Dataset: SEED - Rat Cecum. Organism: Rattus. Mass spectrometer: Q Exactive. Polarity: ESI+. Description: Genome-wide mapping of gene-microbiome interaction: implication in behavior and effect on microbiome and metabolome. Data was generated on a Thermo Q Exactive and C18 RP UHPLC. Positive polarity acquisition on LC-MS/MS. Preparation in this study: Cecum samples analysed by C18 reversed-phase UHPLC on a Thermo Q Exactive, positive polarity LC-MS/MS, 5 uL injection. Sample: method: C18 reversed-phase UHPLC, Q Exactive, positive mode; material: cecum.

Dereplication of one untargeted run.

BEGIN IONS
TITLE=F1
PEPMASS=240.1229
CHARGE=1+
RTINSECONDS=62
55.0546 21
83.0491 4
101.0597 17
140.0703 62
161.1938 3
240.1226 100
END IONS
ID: Composition C12H18NO4+; not identified further. Confidence 0.99.
Peak formulas, by exact mass: m/z 240.1226 C12H18NO4+ precursor; m/z 140.0703 C7H10NO2+; m/z 101.0597 C5H9O2+; m/z 83.0491 C5H7O+; m/z 55.0546 C4H7+
Chance of each structure for C12H17NO4 [M+H]+: CCc1c(O)c(=O)ccn1CCCCC(=O)O (in silico), p=17%; none of these, p=83%

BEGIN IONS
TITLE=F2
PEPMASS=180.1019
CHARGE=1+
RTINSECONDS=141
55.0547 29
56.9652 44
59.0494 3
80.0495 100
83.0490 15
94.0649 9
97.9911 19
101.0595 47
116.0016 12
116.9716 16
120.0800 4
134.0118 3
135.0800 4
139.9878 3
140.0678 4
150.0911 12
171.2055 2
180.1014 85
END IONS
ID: Composition C10H14NO2+; not identified further. Confidence 1.00.
Peak formulas, by exact mass: m/z 180.1014 C10H14NO2+ precursor; m/z 150.0911 C9H12NO+ loss of CH2O; m/z 120.0800 C8H10N+ loss of C2H4O2; m/z 101.0595 C5H9O2+ loss of C5H5N; m/z 94.0649 C6H8N+ loss of C4H6O2; m/z 83.0490 C5H7O+ loss of C5H7NO; m/z 80.0495 C5H6N+; m/z 55.0547 C4H7+
Chance of each structure for C10H14NO2 [M]+: carboxybutylpyridinium, O=C(O)CCCC[n+]1ccccc1, p=29%; none of these, p=71%

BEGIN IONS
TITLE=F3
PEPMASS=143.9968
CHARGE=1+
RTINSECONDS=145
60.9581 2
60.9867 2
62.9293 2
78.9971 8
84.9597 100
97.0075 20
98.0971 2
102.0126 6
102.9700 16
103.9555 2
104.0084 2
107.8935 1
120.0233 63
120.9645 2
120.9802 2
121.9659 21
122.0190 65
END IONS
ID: Unknown.

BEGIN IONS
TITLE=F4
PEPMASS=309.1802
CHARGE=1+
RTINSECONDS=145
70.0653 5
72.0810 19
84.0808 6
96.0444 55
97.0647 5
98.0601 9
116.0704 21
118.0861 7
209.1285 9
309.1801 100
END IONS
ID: Best ion formula, uncertain: C16H25N2O4+. Confidence 0.66.
Peak formulas, by exact mass: m/z 309.1801 C16H25N2O4+ precursor; m/z 209.1285 C11H17N2O2+; m/z 118.0861 C5H12NO2+; m/z 116.0704 C5H10NO2+; m/z 98.0601 C5H8NO+; m/z 97.0647 C6H9O+; m/z 96.0444 C5H6NO+; m/z 84.0808 C5H10N+; m/z 72.0810 C4H10N+; m/z 70.0653 C4H8N+

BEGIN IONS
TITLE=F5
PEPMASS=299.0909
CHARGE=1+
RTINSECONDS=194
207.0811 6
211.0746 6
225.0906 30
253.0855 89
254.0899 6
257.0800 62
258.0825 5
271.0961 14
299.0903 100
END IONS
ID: Composition C17H15O5+; not identified further. Confidence 1.00.
Peak formulas, by exact mass: m/z 299.0903 C17H15O5+ precursor; m/z 271.0961 C16H15O4+ loss of CO; m/z 257.0800 C15H13O4+ loss of C2H2O; m/z 253.0855 C16H13O3+ loss of CH2O2; m/z 225.0906 C15H13O2+ loss of C2H2O3; m/z 211.0746 C14H11O2+ loss of C3H4O3; m/z 207.0811 C15H11O+ loss of C2H4O4

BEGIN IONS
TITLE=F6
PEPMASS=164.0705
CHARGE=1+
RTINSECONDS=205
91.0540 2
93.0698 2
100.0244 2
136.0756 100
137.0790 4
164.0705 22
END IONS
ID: Composition C9H10NO2+; not identified further. Confidence 1.00.
Peak formulas, by exact mass: m/z 164.0705 C9H10NO2+ precursor; m/z 136.0756 C8H10NO+ loss of CO
Chance of each structure for C9H11NO3 [M+H-H2O]+: Tyrosine, NC(Cc1ccc(O)cc1)C(=O)O, p=30%; none of these, p=70%

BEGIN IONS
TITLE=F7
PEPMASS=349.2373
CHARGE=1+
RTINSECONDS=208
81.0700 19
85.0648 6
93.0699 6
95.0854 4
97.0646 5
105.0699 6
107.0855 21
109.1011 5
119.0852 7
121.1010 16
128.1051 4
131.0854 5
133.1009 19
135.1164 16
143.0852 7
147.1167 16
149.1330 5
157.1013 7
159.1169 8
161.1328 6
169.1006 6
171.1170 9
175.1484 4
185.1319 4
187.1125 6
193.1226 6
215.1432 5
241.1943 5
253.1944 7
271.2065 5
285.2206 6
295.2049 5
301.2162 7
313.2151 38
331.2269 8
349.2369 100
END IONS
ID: Likely formula C21H32O4 ([M+H]+, ion C21H33O4+). Confidence 0.93.
Peak formulas, by exact mass: m/z 349.2369 C21H33O4+ precursor; m/z 331.2269 C21H31O3+ loss of H2O; m/z 313.2151 C21H29O2+ loss of 2 H2O; m/z 301.2162 C20H29O2+ loss of CH4O2; m/z 295.2049 C21H27O+ loss of 3 H2O; m/z 285.2206 C20H29O+ loss of CH2O2 + H2O; m/z 253.1944 C19H25+ loss of C2H8O4; m/z 241.1943 C18H25+; m/z 215.1432 C15H19O+; m/z 193.1226 C12H17O2+; m/z 187.1125 C13H15O+; m/z 185.1319 C14H17+; m/z 175.1484 C13H19+; m/z 171.1170 C13H15+; m/z 169.1006 C13H13+; m/z 161.1328 C12H17+; m/z 159.1169 C12H15+; m/z 157.1013 C12H13+; m/z 149.1330 C11H17+; m/z 147.1167 C11H15+; m/z 143.0852 C11H11+; m/z 135.1164 C10H15+; m/z 133.1009 C10H13+; m/z 131.0854 C10H11+; m/z 121.1010 C9H13+; m/z 119.0852 C9H11+; m/z 109.1011 C8H13+; m/z 107.0855 C8H11+; m/z 105.0699 C8H9+; m/z 97.0646 C6H9O+; m/z 95.0854 C7H11+; m/z 93.0699 C7H9+; m/z 85.0648 C5H9O+; m/z 81.0700 C6H9+
Chance of each structure for C21H32O4 [M+H]+: Alfadolone, CC12CC(=O)C3C(CCC4CC(O)CCC43C)C1CCC2C(=O)CO, p=35%; CC1(O)CCC2C(CCC3C2C(=O)CC2(C)C(C(=O)CO)CCC32)C1, p=13%; CC(=O)C1(O)CCC2C3CCC4CC(O)CCC4(C)C3C(=O)CC21C, p=12%; CC(=O)C1CCC2C3CCC4CC(O)C(O)CC4(C)C3C(=O)CC12C, p=8%; CC(=O)C1CCC2C1(C)CCC1C23CCC2(O)CC(O)CCC12CO3, p=7%; none of these, p=25%

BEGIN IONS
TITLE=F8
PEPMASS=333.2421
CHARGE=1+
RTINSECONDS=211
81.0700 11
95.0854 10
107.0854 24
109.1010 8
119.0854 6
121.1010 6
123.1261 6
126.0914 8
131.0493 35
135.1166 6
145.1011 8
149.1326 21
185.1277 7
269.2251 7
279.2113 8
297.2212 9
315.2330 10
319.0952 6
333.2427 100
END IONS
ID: Composition C21H33O3+; not identified further. Likely class: Steroids and steroid derivatives. Confidence 1.00.
Peak formulas, by exact mass: m/z 333.2427 C21H33O3+ precursor; m/z 297.2212 C21H29O+ loss of 2 H2O; m/z 279.2113 C21H27+ loss of 3 H2O; m/z 269.2251 C20H29+ loss of CH2O2 + H2O; m/z 149.1326 C11H17+; m/z 145.1011 C11H13+; m/z 135.1166 C10H15+; m/z 131.0493 C9H7O+; m/z 121.1010 C9H13+; m/z 119.0854 C9H11+; m/z 109.1010 C8H13+; m/z 107.0854 C8H11+; m/z 95.0854 C7H11+; m/z 81.0700 C6H9+

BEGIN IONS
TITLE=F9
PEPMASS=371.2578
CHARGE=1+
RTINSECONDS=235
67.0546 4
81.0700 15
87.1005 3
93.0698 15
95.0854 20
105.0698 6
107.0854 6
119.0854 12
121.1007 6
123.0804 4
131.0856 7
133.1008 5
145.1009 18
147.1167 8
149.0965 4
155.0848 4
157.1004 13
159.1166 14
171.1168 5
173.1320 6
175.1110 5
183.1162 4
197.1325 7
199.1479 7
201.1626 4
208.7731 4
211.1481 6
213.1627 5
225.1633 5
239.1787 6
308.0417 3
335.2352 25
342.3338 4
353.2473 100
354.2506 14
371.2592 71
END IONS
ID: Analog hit: ChenoDeoxyCholic acid | CC(CCC(=O)O)C1CCC2C3C(O)CC4CC(O)CCC4(C)C3CCC12C | [M+H-H2O]+ | delta -4.0313 | -H4. Ion formula C24H35O3+. The link is tentative.
Peak formulas, by exact mass: m/z 371.2592 C24H35O3+ precursor; m/z 353.2473 C24H33O2+ loss of H2O; m/z 335.2352 C24H31O+ loss of 2 H2O; m/z 239.1787 C18H23+; m/z 225.1633 C17H21+; m/z 211.1481 C16H19+; m/z 201.1626 C15H21+; m/z 199.1479 C15H19+; m/z 197.1325 C15H17+; m/z 183.1162 C14H15+; m/z 173.1320 C13H17+; m/z 171.1168 C13H15+; m/z 159.1166 C12H15+; m/z 157.1004 C12H13+; m/z 155.0848 C12H11+; m/z 147.1167 C11H15+; m/z 145.1009 C11H13+; m/z 133.1008 C10H13+; m/z 131.0856 C10H11+; m/z 121.1007 C9H13+; m/z 119.0854 C9H11+; m/z 107.0854 C8H11+; m/z 105.0698 C8H9+; m/z 95.0854 C7H11+; m/z 93.0698 C7H9+; m/z 81.0700 C6H9+; m/z 67.0546 C5H7+

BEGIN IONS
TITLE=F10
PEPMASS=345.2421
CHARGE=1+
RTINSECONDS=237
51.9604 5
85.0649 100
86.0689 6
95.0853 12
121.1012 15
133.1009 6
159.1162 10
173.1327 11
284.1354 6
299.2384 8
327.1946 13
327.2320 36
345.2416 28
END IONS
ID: Composition C22H33O3+; not identified further. Confidence 1.00.
Peak formulas, by exact mass: m/z 345.2416 C22H33O3+ precursor; m/z 327.2320 C22H31O2+ loss of H2O; m/z 173.1327 C13H17+; m/z 159.1162 C12H15+; m/z 133.1009 C10H13+; m/z 121.1012 C9H13+; m/z 95.0853 C7H11+; m/z 85.0649 C5H9O+

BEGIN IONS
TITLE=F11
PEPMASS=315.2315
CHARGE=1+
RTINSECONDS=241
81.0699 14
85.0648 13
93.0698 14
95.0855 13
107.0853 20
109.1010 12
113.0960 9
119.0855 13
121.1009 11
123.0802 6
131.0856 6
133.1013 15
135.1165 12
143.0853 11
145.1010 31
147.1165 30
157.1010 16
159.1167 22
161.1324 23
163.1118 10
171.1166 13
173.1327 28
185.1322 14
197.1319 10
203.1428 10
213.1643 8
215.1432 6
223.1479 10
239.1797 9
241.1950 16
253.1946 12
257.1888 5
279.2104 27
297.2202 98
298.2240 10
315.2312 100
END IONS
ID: Composition C21H31O2+; not identified further. Likely class: Steroids and steroid derivatives. Confidence 1.00.
Peak formulas, by exact mass: m/z 315.2312 C21H31O2+ precursor; m/z 297.2202 C21H29O+ loss of H2O; m/z 279.2104 C21H27+ loss of 2 H2O; m/z 257.1888 C18H25O+ loss of C3H6O; m/z 253.1946 C19H25+ loss of C2H6O2; m/z 241.1950 C18H25+ loss of C3H6O2; m/z 239.1797 C18H23+ loss of C3H8O2; m/z 215.1432 C15H19O+; m/z 213.1643 C16H21+; m/z 203.1428 C14H19O+; m/z 197.1319 C15H17+; m/z 185.1322 C14H17+; m/z 173.1327 C13H17+; m/z 171.1166 C13H15+; m/z 163.1118 C11H15O+; m/z 161.1324 C12H17+; m/z 159.1167 C12H15+; m/z 157.1010 C12H13+; m/z 147.1165 C11H15+; m/z 145.1010 C11H13+; m/z 143.0853 C11H11+; m/z 135.1165 C10H15+; m/z 133.1013 C10H13+; m/z 131.0856 C10H11+; m/z 123.0802 C8H11O+; m/z 121.1009 C9H13+; m/z 119.0855 C9H11+; m/z 113.0960 C7H13O+; m/z 109.1010 C8H13+; m/z 107.0853 C8H11+; m/z 95.0855 C7H11+; m/z 93.0698 C7H9+; m/z 85.0648 C5H9O+; m/z 81.0699 C6H9+
Chance of each structure for C21H30O2 [M+H]+: CC(=O)C1CCC2=C3CC=C4CC(O)CCC4(C)C3CCC21C, p=24%; none of these, p=76%

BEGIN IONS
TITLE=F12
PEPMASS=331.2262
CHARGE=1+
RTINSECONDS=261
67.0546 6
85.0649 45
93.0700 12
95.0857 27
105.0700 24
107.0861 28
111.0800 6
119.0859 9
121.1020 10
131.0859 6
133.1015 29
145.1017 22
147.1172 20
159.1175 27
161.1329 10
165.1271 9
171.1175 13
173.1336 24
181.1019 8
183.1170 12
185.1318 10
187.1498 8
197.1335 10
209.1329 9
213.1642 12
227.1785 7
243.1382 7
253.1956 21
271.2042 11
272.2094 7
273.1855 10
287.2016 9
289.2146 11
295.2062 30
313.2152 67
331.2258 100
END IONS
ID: Likely formula C21H30O3 ([M+H]+, ion C21H31O3+). Likely class: Steroids and steroid derivatives. Confidence 0.70.
Peak formulas, by exact mass: m/z 331.2258 C21H31O3+ precursor; m/z 313.2152 C21H29O2+ loss of H2O; m/z 295.2062 C21H27O+ loss of 2 H2O; m/z 273.1855 C18H25O2+ loss of C3H6O; m/z 253.1956 C19H25+ loss of C2H6O3; m/z 243.1382 C16H19O2+ loss of C5H12O; m/z 227.1785 C17H23+; m/z 213.1642 C16H21+; m/z 185.1318 C14H17+; m/z 183.1170 C14H15+; m/z 181.1019 C14H13+; m/z 171.1175 C13H15+; m/z 165.1271 C11H17O+; m/z 161.1329 C12H17+; m/z 159.1175 C12H15+; m/z 147.1172 C11H15+; m/z 145.1017 C11H13+; m/z 133.1015 C10H13+; m/z 131.0859 C10H11+; m/z 121.1020 C9H13+; m/z 119.0859 C9H11+; m/z 111.0800 C7H11O+; m/z 107.0861 C8H11+; m/z 105.0700 C8H9+; m/z 95.0857 C7H11+; m/z 93.0700 C7H9+; m/z 85.0649 C5H9O+; m/z 67.0546 C5H7+
Chance of each structure for C21H30O3 [M+H]+: 4beta,5beta-Epoxypregnane-3,20-dione, CC(=O)C1CCC2C3CCC45OC4C(=O)CCC5(C)C3CCC12C, p=6%; CC(=O)C1CCC2C3CC(=O)C4CC(=O)CCC4(C)C3CCC12C, p=5%; CC(=O)C1CCC2C3C(=O)CC4CC(=O)CCC4(C)C3CCC12C, p=3%; none of these, p=86%
